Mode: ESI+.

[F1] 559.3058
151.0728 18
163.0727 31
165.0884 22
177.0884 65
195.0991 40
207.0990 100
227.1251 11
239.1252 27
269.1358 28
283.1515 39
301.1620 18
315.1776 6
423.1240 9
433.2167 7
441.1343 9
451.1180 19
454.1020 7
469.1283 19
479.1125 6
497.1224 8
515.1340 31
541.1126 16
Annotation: No annotation. Retention time: 3.9 min.

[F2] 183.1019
55.0546 4 C4H7+
67.0544 2 C5H7+
83.0491 2 C5H7O+
93.0700 3 C7H9+
95.0492 3 C6H7O+
95.0855 3 C7H11+
97.0649 2
109.1013 2 C8H13+
111.0441 10 C6H7O2+
119.0856 3
123.0441 12 C7H7O2+
123.0805 5 C8H11O+
125.0598 12 C7H9O2+
137.0963 2
139.0754 15 C8H11O2+
141.0546 6 C7H9O3+
142.0498 2
147.0805 2
165.0911 12 C10H13O2+
166.0854 4
167.0704 9 C9H11O3+
183.1017 100 C10H15O3+ precursor
Annotation: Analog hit: Perillaldehyde | C=C(C)C1CC=C(C=O)CC1 | [M+H]+ | delta +31.9898 | +O2. That gives C10H14O3 ([M+H]+). The formula is firmer than the structure. Retention time: 4.2 min.

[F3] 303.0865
187.0755 6 C12H11O2+
215.0704 7 C13H11O3+
229.0860 6
231.0652 7
243.0653 100 C14H11O4+
244.0687 9
261.0759 12 C14H13O5+
263.1644 4
285.0758 24 C16H13O5+
303.0862 42 C16H15O6+ precursor
Annotation: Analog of Nornotatic acid (Cc1cc(O)c(C)c2c1C(=O)Oc1cc(O)c(C(=O)O)c(C)c1O2); mass difference -27.9949, -CO. Ion C16H15O6+, neutral C16H14O6. The formula is firmer than the structure. Retention time: 4.2 min.

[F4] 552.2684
95.0857 1 C7H11+
107.0492 2 C7H7O+
168.1019 1 C9H14NO2+
194.0791 6 C8H13NNaO3+
219.0742 7 C9H12N2NaO3+
284.1257 1 C15H19NNaO3+
291.1318 10 C13H20N2NaO4+
292.1353 1
335.1582 1 C15H24N2NaO5+
367.1264 9 C18H20N2NaO5+
368.1288 1
380.2205 1 C22H31NNaO3+
383.1211 1 C18H20N2NaO6+
384.1774 1
432.2105 4 C20H31N3NaO6+
439.1842 8 C22H28N2NaO6+
440.1860 1
455.2146 1 C23H32N2NaO6+
480.2097 6 C24H31N3NaO6+
481.2116 1
524.2758 1
552.2686 100 C28H39N3NaO7+ precursor
Annotation: C28H39N3NaO7+; most likely C28H39N3O7 as [M+Na]+. No structure assigned. Likely class: Peptidomimetics. (p = 0.99). Retention time: 6.2 min.

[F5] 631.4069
69.0336 16 C4H5O+
69.0700 20 C5H9+
81.0700 21 C6H9+
84.0444 26 C4H6NO+
95.0855 38 C7H11+
101.0711 18 C4H9N2O+
103.0867 16 C4H11N2O+
121.1013 14 C9H13+
130.0500 38 C5H8NO3+
147.0764 51 C5H11N2O3+
155.0815 50 C7H11N2O2+
164.0706 35 C9H10NO2+
172.1081 18 C7H14N3O2+
214.1187 23 C9H16N3O3+
215.1028 15 C9H15N2O4+
232.1293 100 C9H18N3O4+
275.2370 86 C19H31O+
283.1399 23 C12H19N4O4+
331.2634 46 C22H35O2+
335.1895 18
349.2735 26 C22H37O3+
400.2844 22 C25H38NO3+
Annotation: C34H55N4O7+; most likely C34H54N4O7 as [M+H]+. No structure assigned. (p = 0.95). Retention time: 6.4 min.
Structure candidates for C34H54N4O7 [M+H]+, most likely first: C=C1NC(=O)C(C)C(CCC(C)C(=O)C=CC(C)=CCCC(C)CCCC)OC(=O)C(CCC(N)=O)NC(=O)C(C)CNC1=O (in silico): 0.13 | other: 0.87

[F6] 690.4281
86.0964 1 C5H12N+
100.1121 1 C6H14N+
184.0735 16 C10H11NNaO+
196.1335 1 C11H18NO2+
210.1491 2 C12H20NO2+
218.1153 1 C11H17NNaO2+
232.1310 4 C12H19NNaO2+
250.1418 1 C12H21NNaO3+
336.1782 7 C16H27NNaO5+
350.1938 13 C17H29NNaO5+
351.1977 1
354.1880 1
368.2043 1
463.2784 2 C23H40N2NaO6+
563.3298 5 C28H48N2NaO8+
564.3329 1
577.3458 2 C29H50N2NaO8+
690.4288 100 C35H61N3NaO9+ precursor
Annotation: Formula only (level 4): C35H61N3O9, [M+Na]+. Retention time: 8.0 min.

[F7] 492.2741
107.0491 7 C7H7O+
119.0492 5 C8H7O+
119.0855 9 C9H11+
147.0441 5 C9H7O2+
157.1012 8 C12H13+
161.0597 6 C10H9O2+
171.0439 5 C11H7O2+
171.1168 18 C13H15+
179.0703 19 C10H11O3+
189.0546 28 C11H9O3+
227.1794 17 C17H23+
229.1949 11 C17H25+
255.1743 100 C18H23O+
256.1777 11
344.1489 15 C19H22NO5+
387.2318 6 C27H31O2+
415.2264 9 C28H31O3+
442.2374 5 C29H32NO3+
443.2213 17 C29H31O4+
451.3187 9
460.2477 7 C29H34NO4+
492.2747 13 C30H38NO5+ precursor
Annotation: Tentative composition C30H38NO5+. (p = 0.59). Retention time: 8.1 min.

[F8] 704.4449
55.0543 1 C4H7+
55.9031 1
66.8851 1
81.0697 2 C6H9+
93.0699 2 C7H9+
95.0858 1 C7H11+
97.0761 2 C5H9N2+
99.0919 2 C5H11N2+
109.1010 1 C8H13+
119.0863 1 C9H11+
173.0895 1 C5H14N2NaO3+
232.1296 2 C9H18N3O4+
247.9637 1
298.7910 1
320.2943 1 C21H38NO+
350.1946 13 C17H29NNaO5+
405.2688 2
407.2767 3
439.2015 2
495.2672 2 C23H40N2NaO8+
577.3458 2 C29H50N2NaO8+
704.4450 100 C36H63N3NaO9+ precursor
Annotation: C36H63N3NaO9+; most likely C36H63N3O9 as [M+Na]+. No structure assigned. Likely class: Peptidomimetics. (p = 0.95). Retention time: 10.5 min.
Structure candidates for C36H63N3O9 [M+Na]+, most likely first: Enniatin A, CCC(C)C1C(=O)OC(C(C)C)C(=O)N(C)C(C(C)CC)C(=O)OC(C(C)C)C(=O)N(C)C(C(C)CC)C(=O)OC(C(C)C)C(=O)N1C: 0.36 | Enniatin C, CC(C)CC1C(=O)OC(C(C)C)C(=O)N(C)C(CC(C)C)C(=O)OC(C(C)C)C(=O)N(C)C(CC(C)C)C(=O)OC(C(C)C)C(=O)N1C: 0.14 | Enniatin A2, CCC(C)C1C(=O)OC(C(C)C)C(=O)N(C)C(C(C)CC)C(=O)OC(C(C)C)C(=O)N(C)C(CC(C)C)C(=O)OC(C(C)C)C(=O)N1C: 0.08 | other: 0.42

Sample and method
Acquired on: Q Exactive
Preparation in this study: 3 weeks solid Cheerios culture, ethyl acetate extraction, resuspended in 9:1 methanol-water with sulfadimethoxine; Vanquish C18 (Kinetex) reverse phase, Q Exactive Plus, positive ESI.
Run type: pooled QC
Method: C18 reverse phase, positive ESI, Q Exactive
Title: Chemical and Genetic Fungal Diversity
